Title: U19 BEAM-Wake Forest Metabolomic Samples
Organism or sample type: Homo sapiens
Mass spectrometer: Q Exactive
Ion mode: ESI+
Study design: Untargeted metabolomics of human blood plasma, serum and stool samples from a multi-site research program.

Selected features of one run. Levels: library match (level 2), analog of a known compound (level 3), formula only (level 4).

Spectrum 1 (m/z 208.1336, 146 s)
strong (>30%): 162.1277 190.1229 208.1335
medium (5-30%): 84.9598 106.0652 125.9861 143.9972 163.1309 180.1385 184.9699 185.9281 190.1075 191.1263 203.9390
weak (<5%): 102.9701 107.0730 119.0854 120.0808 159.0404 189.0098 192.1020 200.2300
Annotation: The ion is C12H18NO2+. Likely class: Pyridines and derivatives.
Peaks:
106.0652 = C7H8N+
120.0808 = C8H10N+
162.1277 = C11H16N+
180.1385 = C11H18NO+
190.1229 = C12H16NO+
208.1335 = precursor

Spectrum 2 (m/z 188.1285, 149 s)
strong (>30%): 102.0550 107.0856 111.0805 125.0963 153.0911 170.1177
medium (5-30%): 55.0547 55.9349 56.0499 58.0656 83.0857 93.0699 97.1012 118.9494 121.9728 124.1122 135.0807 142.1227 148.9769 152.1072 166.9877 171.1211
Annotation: The ion is C9H18NO3+.
Peaks:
55.0547 = C4H7+
56.0499 = C3H6N+
58.0656 = C3H8N+
83.0857 = C6H11+
93.0699 = C7H9+
97.1012 = C7H13+
102.0550 = C4H8NO2+
107.0856 = C8H11+
111.0805 = C7H11O+
124.1122 = C8H14N+
125.0963 = C8H13O+
135.0807 = C9H11O+
142.1227 = C8H16NO+
152.1072 = C9H14NO+
153.0911 = C9H13O2+
170.1177 = C9H16NO2+

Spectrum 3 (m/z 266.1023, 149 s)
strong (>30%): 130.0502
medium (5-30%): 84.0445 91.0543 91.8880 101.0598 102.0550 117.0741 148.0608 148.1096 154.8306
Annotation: N-Phenylacetylglutamic acid, C13H15NO5, [M+H]+, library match (level 2). SMILES O=C(O)CCC(NC(=O)Cc1ccccc1)C(=O)O. Belongs to Carboxylic acids and derivatives.
Peaks:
84.0445 = C4H6NO+
91.0543 = C7H7+ benzyl/tropylium
102.0550 = C4H8NO2+
130.0502 = C5H8NO3+
148.0608 = C5H10NO4+ (*NC(CCC(=O)O)C(=O)O)
